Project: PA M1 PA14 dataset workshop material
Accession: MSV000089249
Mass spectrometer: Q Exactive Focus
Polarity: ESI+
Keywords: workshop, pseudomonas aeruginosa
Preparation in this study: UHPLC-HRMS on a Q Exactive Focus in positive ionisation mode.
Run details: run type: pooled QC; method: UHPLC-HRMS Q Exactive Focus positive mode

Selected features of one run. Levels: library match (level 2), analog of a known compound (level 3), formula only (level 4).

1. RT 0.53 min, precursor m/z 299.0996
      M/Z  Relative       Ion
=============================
   70.029         4 C3H4NO+
   86.097       100 C5H12N+
  116.034        11 C4H6NO3+
  201.123        26 C9H17N2O3+ (loss of H3PO4)
  299.099        28 C9H20N2O7P+ precursor
What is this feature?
Likely formula C9H19N2O7P ([M+H]+, ion C9H20N2O7P+). Likely class: Carboxylic acids and derivatives. (p = 0.97).
Chance of each structure for C9H19N2O7P [M+H]+: CCC(C)C(N)C(=O)NC(COP(=O)(O)O)C(=O)O (in silico): 19% | CC(C)CC(N)C(=O)NC(COP(=O)(O)O)C(=O)O (in silico): 4% | other: 77%

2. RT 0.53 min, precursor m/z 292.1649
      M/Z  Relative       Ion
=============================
   84.081        30 C5H10N+
   85.040        25 C3H5N2O+
  107.049        21  C7H7O+
  112.076         9 C6H10NO+
  129.102         8 C6H13N2O+
  136.075        28 C8H10NO+
  146.060        10 C9H8NO+
  163.086         6 C9H11N2O+
  169.097         8 C8H13N2O2+
  191.081         6 C10H11N2O2+
  202.122         7 C13H16NO+ (loss of C2H6N2O2)
  247.143        19 C14H19N2O2+ (loss of CH3NO)
  275.138        92 C15H19N2O3+ (loss of NH3)
  292.165       100 C15H22N3O3+ precursor
Which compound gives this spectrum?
Likely formula C15H21N3O3 ([M+H]+, ion C15H22N3O3+). Likely class: Carboxylic acids and derivatives. (p = 0.97)

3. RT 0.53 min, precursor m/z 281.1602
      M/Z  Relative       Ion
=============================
   74.024         4 C2H4NO2+
   86.097         4 C5H12N+
   95.061       100 C5H7N2+
  107.061        43 C6H7N2+
  110.071        22 C5H8N3+
  122.071        47 C6H8N3+
  124.087         5 C6H10N3+
  130.086         6 C6H12NO2+
  133.039        11 C7H5N2O+
  150.066        16 C7H8N3O+
  218.128         5 C12H16N3O+ (loss of CH5NO2)
  235.154         6 C12H19N4O+ (loss of CH2O2)
  263.150         5 C13H19N4O2+ (loss of H2O)
  264.134        10 C13H18N3O3+ (loss of NH3)
  281.160        82 C13H21N4O3+ precursor
Identity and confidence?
Likely formula C13H20N4O3 ([M+H]+, ion C13H21N4O3+). Likely class: Carboxylic acids and derivatives. (p = 0.97)

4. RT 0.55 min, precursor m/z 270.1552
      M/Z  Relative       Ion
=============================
   98.060         9 C5H8NO+
  165.065         4 C8H9N2O2+
  165.102         5 C9H13N2O+
  192.113         5 C10H14N3O+ (loss of CH6N2O2)
  193.097       100 C10H13N2O2+ (loss of CH7N3O)
  211.107        23 C10H15N2O3+ (loss of CH5N3)
  235.118        18 C11H15N4O2+ (loss of H2O + NH3)
  252.145        59 C11H18N5O2+ (loss of H2O)
  270.155        89 C11H20N5O3+ precursor
What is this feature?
Likely formula C11H19N5O3 ([M+H]+, ion C11H20N5O3+). (p = 0.92).
Chance of each structure for C11H19N5O3 [M+H]+: N=C(N)NCCCC1NC(=O)C2(O)CCCN2C1=O (in silico): 16% | N=C(N)NCCCC1(O)NC(=O)C2CCCN2C1=O (in silico): 3% | other: 81%

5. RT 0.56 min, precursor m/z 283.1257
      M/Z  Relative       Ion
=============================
   95.061         1 C5H7N2+
  110.071         4
  152.031        10 C5H7NNaO3+
  154.083         2 C6H13NNaO2+
  156.076         1
  170.042        21 C5H9NNaO4+
  180.025         1
  201.063         1
  219.072         4
  265.061         1
  265.113         1
  283.125       100 C11H20N2NaO5+ precursor
What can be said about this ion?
Likely formula C11H20N2O5 ([M+Na]+, ion C11H20N2NaO5+). Likely class: Carboxylic acids and derivatives. (p = 0.95).
Chance of each structure for C11H20N2O5 [M+Na]+: gamma-Glutamylleucine, CC(C)CC(NC(=O)CCC(N)C(=O)O)C(=O)O: 13% | gamma-Glu-Ile, CCC(C)C(NC(=O)CCC(N)C(=O)O)C(=O)O: 5% | Leu-Glu, CC(C)CC(N)C(=O)NC(CCC(=O)O)C(=O)O: 4% | Glu-Leu, CC(C)CC(NC(=O)C(N)CCC(=O)O)C(=O)O: 3% | other: 75%

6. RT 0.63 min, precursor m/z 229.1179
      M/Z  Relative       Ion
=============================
  137.107        38 C8H13N2+ (loss of C2H4O4)
  183.112        87 C9H15N2O2+ (loss of CH2O2)
  211.107         6 C10H15N2O3+ (loss of H2O)
  212.147        13
  229.118       100 C10H17N2O4+ precursor
Identity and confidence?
Likely formula C10H16N2O4 ([M+H]+, ion C10H17N2O4+). Likely class: Carboxylic acids and derivatives. (p = 0.96)

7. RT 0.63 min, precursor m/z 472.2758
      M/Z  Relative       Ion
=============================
   70.066        86  C4H8N+
   84.081        19 C5H10N+
  129.102        46 C6H13N2O+
  228.170         9 C11H22N3O2+
  245.113       100 C10H17N2O5+
  472.276        57 C21H38N5O7+ precursor
What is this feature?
Likely formula C21H37N5O7 ([M+H]+, ion C21H38N5O7+). (p = 0.99).
Chance of each structure for C21H37N5O7 [M+H]+: CC(C)C(NC(=O)C(N)CCCCN)C(=O)N1CCCC1C(=O)NC(CCC(=O)O)C(=O)O (in silico): 20% | other: 80%

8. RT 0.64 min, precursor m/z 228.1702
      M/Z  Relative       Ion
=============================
   69.070         7   C5H9+
   70.066        46  C4H8N+
   72.081        10 C4H10N+
   84.081        25 C5H10N+
   86.097        54 C5H12N+
   98.060         7 C5H8NO+
   99.092        10 C5H11N2+
  112.076         5 C6H10NO+
  127.086        30 C6H11N2O+
  129.102        13 C6H13N2O+ (loss of C5H9NO)
  130.086         5 C6H12NO2+ (loss of C5H10N2)
  138.127         5 C9H16N+ (loss of C2H6N2O2)
  147.113         8 C6H15N2O2+ (loss of C5H7N)
  171.112         6 C8H15N2O2+ (loss of C3H7N)
  183.149        21 C10H19N2O+ (loss of CH3NO)
  211.144       100 C11H19N2O2+ (loss of NH3)
  228.170        71 C11H22N3O2+ precursor
Best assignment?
Likely formula C11H21N3O2 ([M+H]+, ion C11H22N3O2+). (p = 0.79).
Chance of each structure for C11H21N3O2 [M+H]+: CC(C)CC1NC(=O)C(CCCN)NC1=O (in silico): 10% | 3-(4-aminobutyl)-6-propan-2-ylpiperazine-2,5-dione, CC(C)C1NC(=O)C(CCCCN)NC1=O (in silico): 4% | other: 86%

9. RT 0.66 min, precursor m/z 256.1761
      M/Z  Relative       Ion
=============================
   98.060        10 C5H8NO+
  127.086         3 C6H11N2O+
  152.107         5 C9H14NO+
  169.133        31 C9H17N2O+ (loss of C2H5N3O)
  197.128        85 C10H17N2O2+ (loss of CH5N3)
  239.150        11 C11H19N4O2+ (loss of NH3)
  256.176       100 C11H22N5O2+ precursor
Identity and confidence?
Likely formula C11H21N5O2 ([M+H]+, ion C11H22N5O2+). Likely class: Carboxylic acids and derivatives. (p = 0.97).
Chance of each structure for C11H21N5O2 [M+H]+: CC(C)C1NC(=O)C(CCCNC(=N)N)NC1=O (in silico): 18% | other: 82%

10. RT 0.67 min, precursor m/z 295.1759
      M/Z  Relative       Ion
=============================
   74.024         5 C2H4NO2+
   86.097         5 C5H12N+
   94.065         5  C6H8N+
   95.061         9 C5H7N2+
  109.076        89 C6H9N2+
  110.071        11 C5H8N3+
  119.060        29 C7H7N2+
  121.076        70 C7H9N2+
  130.086         5 C6H12NO2+
  136.087        71 C7H10N3+
  138.102         5 C7H12N3+
  147.055        65 C8H7N2O+
  164.081        14 C8H10N3O+
  182.092         4 C8H12N3O2+
  232.144         5 C13H18N3O+ (loss of CH5NO2)
  277.166         7 C14H21N4O2+ (loss of H2O)
  278.149        20 C14H20N3O3+ (loss of NH3)
  295.176       100 C14H23N4O3+ precursor
What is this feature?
Likely formula C14H22N4O3 ([M+H]+, ion C14H23N4O3+). Likely class: Carboxylic acids and derivatives. (p = 0.93)

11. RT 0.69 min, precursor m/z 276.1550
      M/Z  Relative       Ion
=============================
   60.045        16 C2H6NO+
   86.097        47 C5H12N+
   87.056         8 C3H7N2O+
  128.107        10 C7H14NO+
  138.055        15 C7H8NO2+
  173.128       100 C8H17N2O2+
  201.123        25 C9H17N2O3+ (loss of C2H5NO2)
Which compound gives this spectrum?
Likely formula C11H21N3O5 ([M+H]+, ion C11H22N3O5+). Likely class: Carboxylic acids and derivatives. (p = 0.98).
Chance of each structure for C11H21N3O5 [M+H]+: Ser-Ile-Gly, CCC(C)C(NC(=O)C(N)CO)C(=O)NCC(=O)O: 15% | Ser-Leu-Gly, CC(C)CC(NC(=O)C(N)CO)C(=O)NCC(=O)O: 3% | other: 82%

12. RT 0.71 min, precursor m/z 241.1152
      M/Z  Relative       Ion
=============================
   70.066         4  C4H8N+
   86.097        20 C5H12N+
  110.071        12
  128.032        50 C3H7NNaO3+
  166.060         2
  235.119         5
  241.116       100 C9H18N2NaO4+ precursor
What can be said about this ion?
Likely formula C9H18N2O4 ([M+Na]+, ion C9H18N2NaO4+). Likely class: Carboxylic acids and derivatives. (p = 0.97).
Chance of each structure for C9H18N2O4 [M+Na]+: Leu-Ser, CC(C)CC(N)C(=O)NC(CO)C(=O)O: 17% | isoleucylserine, CCC(C)C(N)C(=O)NC(CO)C(=O)O: 5% | Serylleucine, CC(C)CC(NC(=O)C(N)CO)C(=O)O: 4% | other: 74%

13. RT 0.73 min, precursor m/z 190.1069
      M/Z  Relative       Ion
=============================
   56.050         6  C3H6N+
   71.050        29  C4H7O+
   74.061        53 C3H8NO+
  102.055        44 C4H8NO2+ (loss of C4H8O2)
  120.066       100 C4H10NO3+ (loss of C4H6O)
  172.096        15 C8H14NO3+ (loss of H2O)
Identity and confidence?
The ion is C8H16NO4+. Likely class: Carboxylic acids and derivatives. (p = 1.00)

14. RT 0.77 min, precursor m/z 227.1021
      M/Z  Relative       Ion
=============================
   70.066        87 C4H8N+ pyrrolinium (proline/pyrrolidine immonium)
   84.045        85 C4H6NO+
  116.071       100 C5H10NO2+
  181.097        44 C9H13N2O2+ (loss of CH2O2)
  209.092        52 C10H13N2O3+ (loss of H2O)
  227.102        37 C10H15N2O4+ precursor
Which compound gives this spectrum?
Level 2: PyroGlu-Pro | C10H14N2O4 | [M+H]+ | O=C1CCC(C(=O)N2CCCC2C(=O)O)N1. Class: Organic acids and derivatives / Carboxylic acids and derivatives.

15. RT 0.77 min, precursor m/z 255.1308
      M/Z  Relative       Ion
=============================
   98.021         5 C2H5NNaO2+
  142.047        41 C4H9NNaO3+
  211.105        20 C8H16N2NaO3+ (loss of C2H4O)
  255.131       100 C10H20N2NaO4+ precursor
Which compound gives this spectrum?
Likely formula C10H20N2O4 ([M+Na]+, ion C10H20N2NaO4+). Likely class: Carboxylic acids and derivatives. (p = 0.99).
Chance of each structure for C10H20N2O4 [M+Na]+: Thr-Ile, CCC(C)C(NC(=O)C(N)C(C)O)C(=O)O: 15% | Threonylleucine, CC(C)CC(NC(=O)C(N)C(C)O)C(=O)O: 7% | other: 78%

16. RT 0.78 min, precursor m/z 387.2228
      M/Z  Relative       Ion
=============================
   70.066        60  C4H8N+
  101.071         5 C4H9N2O+
  173.128        19 C8H17N2O2+
  187.107       100 C8H15N2O3+
What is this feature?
Likely formula C17H30N4O6 ([M+H]+, ion C17H31N4O6+). (p = 1.00).
Chance of each structure for C17H30N4O6 [M+H]+: CC(NC(=O)C1CCCN1C(=O)C(NC(=O)C(N)C(C)O)C(C)C)C(=O)O (in silico): 21% | other: 79%

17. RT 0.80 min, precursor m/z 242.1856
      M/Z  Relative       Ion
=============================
   84.081        19 C5H10N+
   85.040         7 C3H5N2O+
   86.097        16 C5H12N+
  112.076        10 C6H10NO+
  113.107         6 C6H13N2+
  129.102         4 C6H13N2O+
  141.102        27 C7H13N2O+
  152.143         6 C10H18N+ (loss of C2H6N2O2)
  197.164        21 C11H21N2O+ (loss of CH3NO)
  225.159       100 C12H21N2O2+ (loss of NH3)
  242.186        80 C12H24N3O2+ precursor
What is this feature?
Likely formula C12H23N3O2 ([M+H]+, ion C12H24N3O2+). (p = 0.74).
Chance of each structure for C12H23N3O2 [M+H]+: 3-(4-aminobutyl)-6-(2-methylpropyl)piperazine-2,5-dione, CC(C)CC1NC(=O)C(CCCCN)NC1=O: 40% | 3-(4-aminobutyl)-6-[(2S)-butan-2-yl]piperazine-2,5-dione, CCC(C)C1NC(=O)C(CCCCN)NC1=O (in silico): 10% | other: 50%

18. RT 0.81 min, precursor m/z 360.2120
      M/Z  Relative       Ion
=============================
   72.081        45 C4H10N+
   86.097       100 C5H12N+
  148.060        17 C5H10NO4+
  185.164        52 C10H21N2O+
  213.159        50 C11H21N2O2+
  247.128        14 C10H19N2O5+
  360.212        14 C16H30N3O6+ precursor
What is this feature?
Likely formula C16H29N3O6 ([M+H]+, ion C16H30N3O6+). Likely class: Polypeptides. (p = 0.98).
Chance of each structure for C16H29N3O6 [M+H]+: Ile-Val-Glu, CCC(C)C(N)C(=O)NC(C(=O)NC(CCC(=O)O)C(=O)O)C(C)C: 48% | Leu-Val-Glu, CC(C)CC(N)C(=O)NC(C(=O)NC(CCC(=O)O)C(=O)O)C(C)C: 6% | Val-Ile-Glu, CCC(C)C(NC(=O)C(N)C(C)C)C(=O)NC(CCC(=O)O)C(=O)O: 4% | other: 42%

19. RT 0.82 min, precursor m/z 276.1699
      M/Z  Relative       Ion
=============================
   84.081        30 C5H10N+
   91.055        28   C7H7+
  112.076        11 C6H10NO+
  120.081        27 C8H10N+
  129.102         8 C6H13N2O+
  130.065         6  C9H8N+
  175.086        30 C10H11N2O+
  186.127         8 C13H16N+ (loss of C2H6N2O2)
  203.081         9 C11H11N2O2+ (loss of C4H11N)
  231.149        20 C14H19N2O+ (loss of CH3NO)
  259.143       100 C15H19N2O2+ (loss of NH3)
  276.170        88 C15H22N3O2+ precursor
What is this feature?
Likely formula C15H21N3O2 ([M+H]+, ion C15H22N3O2+). Likely class: Carboxylic acids and derivatives. (p = 0.97).
Chance of each structure for C15H21N3O2 [M+H]+: 3-(4-aminobutyl)-6-benzylpiperazine-2,5-dione, NCCCCC1NC(=O)C(Cc2ccccc2)NC1=O: 17% | CC(C)(N)CC1NC(=O)C(Cc2ccccc2)NC1=O (in silico): 5% | other: 78%

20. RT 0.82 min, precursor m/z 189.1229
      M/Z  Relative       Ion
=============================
   86.097       100 C5H12N+
  132.102        69 C6H14NO2+ (loss of C2H3NO)
  143.118        40 C7H15N2O+ (loss of CH2O2)
  189.123         5 C8H17N2O3+ precursor
Identity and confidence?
Likely formula C8H16N2O3 ([M+H]+, ion C8H17N2O3+). Likely class: Carboxylic acids and derivatives. (p = 0.98).
Chance of each structure for C8H16N2O3 [M+H]+: Gly-Ile, CCC(C)C(NC(=O)CN)C(=O)O: 16% | Gly-Leu, CC(C)CC(NC(=O)CN)C(=O)O: 12% | other: 72%
